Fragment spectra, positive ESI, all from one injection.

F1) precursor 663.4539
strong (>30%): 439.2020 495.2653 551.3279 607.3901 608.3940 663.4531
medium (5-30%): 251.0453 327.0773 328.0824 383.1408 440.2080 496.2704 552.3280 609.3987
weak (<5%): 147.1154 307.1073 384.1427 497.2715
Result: Neutral formula C42H63O4P ([M+H]+); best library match Tris(2,4-di-tert-butylphenyl)phosphate, SMILES CC(C)(C)c1ccc(OP(=O)(Oc2ccc(C(C)(C)C)cc2C(C)(C)C)Oc2ccc(C(C)(C)C)cc2C(C)(C)C)c(C(C)(C)C)c1. Belongs to Organic acids and derivatives / Organic phosphoric acids and derivatives. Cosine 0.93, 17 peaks. Observed at 553 s.
Peak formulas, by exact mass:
  327.0773: C18H16O4P+
  383.1408: C22H24O4P+
  439.2020: C26H32O4P+
  495.2653: C30H40O4P+
  551.3279: C34H48O4P+
  607.3901: C38H56O4P+
  663.4531: precursor

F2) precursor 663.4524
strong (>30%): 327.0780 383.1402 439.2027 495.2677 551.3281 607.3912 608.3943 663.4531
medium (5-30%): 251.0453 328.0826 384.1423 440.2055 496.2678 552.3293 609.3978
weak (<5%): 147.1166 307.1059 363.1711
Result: Tris(2,4-di-tert-butylphenyl)phosphate, C42H63O4P, [M+H]+, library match (level 2). SMILES CC(C)(C)c1ccc(OP(=O)(Oc2ccc(C(C)(C)C)cc2C(C)(C)C)Oc2ccc(C(C)(C)C)cc2C(C)(C)C)c(C(C)(C)C)c1. Belongs to Organic acids and derivatives / Organic phosphoric acids and derivatives. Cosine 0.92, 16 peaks. Observed at 553 s.
Peak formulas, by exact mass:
  383.1402: C22H24O4P+
  439.2027: C26H32O4P+
  495.2677: C30H40O4P+
  551.3281: C34H48O4P+
  607.3912: C38H56O4P+
  663.4531: precursor

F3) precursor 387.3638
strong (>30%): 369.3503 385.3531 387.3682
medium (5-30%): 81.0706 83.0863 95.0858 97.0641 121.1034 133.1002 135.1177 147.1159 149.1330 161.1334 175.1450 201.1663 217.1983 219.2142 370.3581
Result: Composition C27H47O+; not identified further. Likely class: Steroids and steroid derivatives. (p = 0.98). Observed at 538 s.
Ranked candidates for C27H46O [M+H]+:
  5alpha-cholest-7-en-3beta-ol, CC(C)CCCC(C)C1CCC2C3=CCC4CC(O)CCC4(C)C3CCC21C 0.10
  zymostenol, CC(C)CCCC(C)C1CCC2C3=C(CCC21C)C1(C)CCC(O)CC1CC3 0.05
  Doristerol, CC(C)CCCC(C)C1CCC2=C3CCC4CC(O)CCC4(C)C3CCC21C 0.05
  Cholestan-3-One, CC(C)CCCC(C)C1CCC2C3CCC4CC(=O)CCC4(C)C3CCC12C 0.04
  Allocholesterol, CC(C)CCCC(C)C1CCC2C3CCC4=CC(O)CCC4(C)C3CCC12C 0.04
  none of these 0.72
Peak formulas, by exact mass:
  81.0706: C6H9+
  83.0863: C6H11+
  95.0858: C7H11+
  97.0641: C6H9O+
  133.1002: C10H13+
  135.1177: C10H15+
  147.1159: C11H15+
  149.1330: C11H17+
  369.3503: C27H45+
  370.3581: C27H46+•

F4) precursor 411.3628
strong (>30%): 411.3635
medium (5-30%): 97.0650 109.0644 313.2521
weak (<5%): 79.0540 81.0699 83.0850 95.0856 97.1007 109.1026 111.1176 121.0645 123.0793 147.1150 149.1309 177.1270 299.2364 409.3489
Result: Ion C29H47O+, likely [M+H]+ of C29H46O; structure open. Likely class: Steroids and steroid derivatives. (p = 0.97). Observed at 523 s.
Ranked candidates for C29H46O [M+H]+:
  Stigmasta-4,22-dien-3-one, CCC(C=CC(C)C1CCC2C3CCC4=CC(=O)CCC4(C)C3CCC12C)C(C)C 0.21
  C=C(CCC(C)C1CCC2C3CCC4=CC(=O)CCC4(C)C3CCC12C)C(C)CC 0.03
  none of these 0.76
Peak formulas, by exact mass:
  79.0540: C6H7+
  81.0699: C6H9+
  83.0850: C6H11+
  95.0856: C7H11+
  97.0650: C6H9O+
  97.1007: C7H13+
  109.0644: C7H9O+
  111.1176: C8H15+
  121.0645: C8H9O+
  123.0793: C8H11O+
  177.1270: C12H17O+
  299.2364: C21H31O+
  313.2521: C22H33O+
  411.3635: precursor

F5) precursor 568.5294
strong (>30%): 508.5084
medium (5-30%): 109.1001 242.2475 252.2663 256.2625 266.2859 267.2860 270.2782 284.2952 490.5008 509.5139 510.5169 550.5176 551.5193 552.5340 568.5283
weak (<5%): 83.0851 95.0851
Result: Ion C35H70NO4+, likely [M+H]+ of C35H69NO4; structure open. Likely class: Carboxylic acids and derivatives. (p = 0.84). Observed at 539 s.
Peak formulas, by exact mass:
  83.0851: C6H11+
  95.0851: C7H11+
  109.1001: C8H13+
  242.2475: C15H32NO+
  256.2625: C16H34NO+
  270.2782: C17H36NO+
  284.2952: C18H38NO+
  490.5008: C33H64NO+
  508.5084: C33H66NO2+
  550.5176: C35H68NO3+
  568.5283: precursor

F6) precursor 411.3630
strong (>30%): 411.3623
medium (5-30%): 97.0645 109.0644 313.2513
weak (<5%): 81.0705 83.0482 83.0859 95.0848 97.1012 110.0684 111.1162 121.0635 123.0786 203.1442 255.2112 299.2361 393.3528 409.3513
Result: Ion C29H47O+, likely [M+H]+ of C29H46O; structure open. Likely class: Steroids and steroid derivatives. (p = 0.96). Observed at 521 s.
Ranked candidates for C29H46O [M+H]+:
  Stigmasta-4,22-dien-3-one, CCC(C=CC(C)C1CCC2C3CCC4=CC(=O)CCC4(C)C3CCC12C)C(C)C 0.21
  C=C(CCC(C)C1CCC2C3CCC4=CC(=O)CCC4(C)C3CCC12C)C(C)CC 0.03
  none of these 0.76
Peak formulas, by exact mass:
  81.0705: C6H9+
  83.0482: C5H7O+
  83.0859: C6H11+
  95.0848: C7H11+
  97.0645: C6H9O+
  97.1012: C7H13+
  109.0644: C7H9O+
  111.1162: C8H15+
  121.0635: C8H9O+
  255.2112: C19H27+
  299.2361: C21H31O+
  313.2513: C22H33O+
  393.3528: C29H45+
  411.3623: precursor

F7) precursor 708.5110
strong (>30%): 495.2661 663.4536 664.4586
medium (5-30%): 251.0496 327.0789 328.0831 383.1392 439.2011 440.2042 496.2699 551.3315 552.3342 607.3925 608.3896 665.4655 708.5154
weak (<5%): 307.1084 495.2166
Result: Not annotated. Observed at 554 s.

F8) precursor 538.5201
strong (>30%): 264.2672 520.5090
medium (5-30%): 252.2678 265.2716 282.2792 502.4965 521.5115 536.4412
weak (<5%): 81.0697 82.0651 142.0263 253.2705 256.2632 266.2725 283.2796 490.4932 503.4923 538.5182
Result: Cer 18:1;O2/16:0, C34H67NO3, [M+H]+; ceramide by its class-specific fragments. Double-bond positions are not determined. Observed at 526 s.
Peak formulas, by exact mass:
  252.2678: C17H34N+
  264.2672: C18H34N+
  282.2792: C18H36NO+
  502.4965: C34H64NO+
  520.5090: C34H66NO2+
  538.5182: precursor

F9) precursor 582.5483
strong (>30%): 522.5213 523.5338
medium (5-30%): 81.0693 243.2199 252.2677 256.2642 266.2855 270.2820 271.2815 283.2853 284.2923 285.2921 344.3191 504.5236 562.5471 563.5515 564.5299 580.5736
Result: Ion C36H72NO4+, likely [M+H]+ of C36H71NO4; structure open. (p = 0.93). Observed at 559 s.
Peak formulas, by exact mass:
  81.0693: C6H9+
  252.2677: C17H34N+
  256.2642: C16H34NO+
  266.2855: C18H36N+
  522.5213: C34H68NO2+

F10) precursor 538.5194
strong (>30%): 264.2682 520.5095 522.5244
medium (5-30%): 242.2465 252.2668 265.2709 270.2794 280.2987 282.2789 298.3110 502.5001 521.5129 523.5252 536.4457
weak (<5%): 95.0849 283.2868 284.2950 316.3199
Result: Level 3: Cer 18:1;O2/16:0 | C34H67NO3 | [M+H]+. Observed at 531 s.
Peak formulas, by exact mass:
  242.2465: C15H32NO+
  252.2668: C17H34N+
  264.2682: C18H34N+
  270.2794: C17H36NO+
  280.2987: C19H38N+
  282.2789: C18H36NO+
  298.3110: C19H40NO+
  502.5001: C34H64NO+
  520.5095: C34H66NO2+

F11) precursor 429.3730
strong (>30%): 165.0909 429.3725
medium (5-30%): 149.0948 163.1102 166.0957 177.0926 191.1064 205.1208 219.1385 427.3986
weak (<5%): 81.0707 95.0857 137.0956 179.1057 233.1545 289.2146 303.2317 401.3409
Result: Composition C29H49O2+; not identified further. Likely class: Prenol lipids. (p = 0.99). Observed at 530 s.
Peak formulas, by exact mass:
  81.0707: C6H9+
  95.0857: C7H11+
  137.0956: C9H13O+
  149.0948: C10H13O+
  165.0909: C10H13O2+
  179.1057: C11H15O2+
  191.1064: C12H15O2+
  205.1208: C13H17O2+
  219.1385: C14H19O2+
  233.1545: C15H21O2+
  289.2146: C19H29O2+
  303.2317: C20H31O2+
  401.3409: C27H45O2+
  429.3725: precursor

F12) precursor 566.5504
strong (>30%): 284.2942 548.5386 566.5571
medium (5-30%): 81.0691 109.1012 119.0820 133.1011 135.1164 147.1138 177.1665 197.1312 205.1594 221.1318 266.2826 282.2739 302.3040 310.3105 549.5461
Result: Ion C36H72NO3+, likely [M+H]+ of C36H71NO3; structure open. Likely class: Sphingolipids. (p = 1.00). Observed at 549 s.
Peak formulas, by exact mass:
  81.0691: C6H9+
  109.1012: C8H13+
  133.1011: C10H13+
  135.1164: C10H15+
  205.1594: C14H21O+
  266.2826: C18H36N+
  284.2942: C18H38NO+
  302.3040: C18H40NO2+
  310.3105: C20H40NO+
  548.5386: C36H70NO2+

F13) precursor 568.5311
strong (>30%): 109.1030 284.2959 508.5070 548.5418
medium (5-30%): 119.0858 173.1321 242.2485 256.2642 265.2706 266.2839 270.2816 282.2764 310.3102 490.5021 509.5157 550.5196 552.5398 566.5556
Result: Ion C35H70NO4+, likely [M+H]+ of C35H69NO4; structure open. (p = 0.91). Observed at 541 s.
Peak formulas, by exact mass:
  119.0858: C9H11+
  173.1321: C13H17+
  242.2485: C15H32NO+
  256.2642: C16H34NO+
  266.2839: C18H36N+
  284.2959: C18H38NO+
  310.3102: C20H40NO+
  508.5070: C33H66NO2+
  550.5196: C35H68NO3+

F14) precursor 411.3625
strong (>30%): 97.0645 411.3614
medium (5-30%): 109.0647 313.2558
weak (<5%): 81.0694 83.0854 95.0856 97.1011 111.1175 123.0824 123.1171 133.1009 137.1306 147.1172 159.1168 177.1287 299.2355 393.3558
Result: Ion C29H47O+, likely [M+H]+ of C29H46O; structure open. Likely class: Steroids and steroid derivatives. (p = 0.97). Observed at 522 s.
Ranked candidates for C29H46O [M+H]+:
  Stigmasta-4,22-dien-3-one, CCC(C=CC(C)C1CCC2C3CCC4=CC(=O)CCC4(C)C3CCC12C)C(C)C 0.21
  C=C(CCC(C)C1CCC2C3CCC4=CC(=O)CCC4(C)C3CCC12C)C(C)CC 0.03
  none of these 0.76
Peak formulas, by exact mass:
  81.0694: C6H9+
  83.0854: C6H11+
  95.0856: C7H11+
  97.0645: C6H9O+
  97.1011: C7H13+
  109.0647: C7H9O+
  111.1175: C8H15+
  123.1171: C9H15+
  133.1009: C10H13+
  147.1172: C11H15+
  159.1168: C12H15+
  299.2355: C21H31O+
  411.3614: precursor

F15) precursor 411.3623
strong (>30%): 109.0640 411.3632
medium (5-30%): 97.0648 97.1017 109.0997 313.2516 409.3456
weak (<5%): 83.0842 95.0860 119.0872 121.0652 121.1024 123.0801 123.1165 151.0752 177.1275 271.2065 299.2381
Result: Ion C29H47O+, likely [M+H]+ of C29H46O; structure open. Likely class: Steroids and steroid derivatives. (p = 0.94). Observed at 524 s.
Ranked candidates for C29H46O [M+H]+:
  Stigmasta-4,22-dien-3-one, CCC(C=CC(C)C1CCC2C3CCC4=CC(=O)CCC4(C)C3CCC12C)C(C)C 0.21
  C=C(CCC(C)C1CCC2C3CCC4=CC(=O)CCC4(C)C3CCC12C)C(C)CC 0.03
  none of these 0.76
Peak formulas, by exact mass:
  95.0860: C7H11+
  97.0648: C6H9O+
  97.1017: C7H13+
  109.0640: C7H9O+
  121.0652: C8H9O+
  123.0801: C8H11O+
  123.1165: C9H15+
  177.1275: C12H17O+
  271.2065: C19H27O+
  299.2381: C21H31O+
  313.2516: C22H33O+
  411.3632: precursor

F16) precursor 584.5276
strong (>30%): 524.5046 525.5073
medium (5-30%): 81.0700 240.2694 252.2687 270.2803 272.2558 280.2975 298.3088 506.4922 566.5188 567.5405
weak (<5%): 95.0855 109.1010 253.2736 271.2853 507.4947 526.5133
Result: Ion C35H70NO5+, likely [M+H]+ of C35H69NO5; structure open. (p = 0.97). Observed at 521 s.
Peak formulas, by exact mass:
  81.0700: C6H9+
  95.0855: C7H11+
  109.1010: C8H13+
  240.2694: C16H34N+
  252.2687: C17H34N+
  270.2803: C17H36NO+
  298.3088: C19H40NO+
  506.4922: C33H64NO2+
  524.5046: C33H66NO3+

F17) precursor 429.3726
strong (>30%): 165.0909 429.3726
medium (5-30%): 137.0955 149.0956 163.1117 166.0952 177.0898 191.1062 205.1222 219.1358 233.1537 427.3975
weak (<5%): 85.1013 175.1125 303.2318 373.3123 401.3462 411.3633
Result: Composition C29H49O2+; not identified further. Likely class: Prenol lipids. (p = 0.99). Observed at 531 s.
Peak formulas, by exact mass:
  85.1013: C6H13+
  137.0955: C9H13O+
  149.0956: C10H13O+
  163.1117: C11H15O+
  165.0909: C10H13O2+
  175.1125: C12H15O+
  177.0898: C11H13O2+
  191.1062: C12H15O2+
  205.1222: C13H17O2+
  233.1537: C15H21O2+
  303.2318: C20H31O2+
  411.3633: C29H47O+
  429.3726: precursor

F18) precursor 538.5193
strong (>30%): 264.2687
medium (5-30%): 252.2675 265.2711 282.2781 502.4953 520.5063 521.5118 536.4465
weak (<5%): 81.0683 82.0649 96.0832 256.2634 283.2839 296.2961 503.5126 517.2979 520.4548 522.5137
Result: Level 3: Cer 18:1;O2/16:0 | C34H67NO3 | [M+H]+. Double-bond positions are not determined. Observed at 525 s.
Peak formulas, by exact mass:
  252.2675: C17H34N+
  264.2687: C18H34N+
  282.2781: C18H36NO+
  502.4953: C34H64NO+
  520.5063: C34H66NO2+

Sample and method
Organism: Homo sapiens
Mass spectrometer: maXis
Preparation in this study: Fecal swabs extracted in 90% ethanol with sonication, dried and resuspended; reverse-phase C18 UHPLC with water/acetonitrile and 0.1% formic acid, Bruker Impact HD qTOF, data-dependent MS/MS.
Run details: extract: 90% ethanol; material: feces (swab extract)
Title: AMG 500 09202016
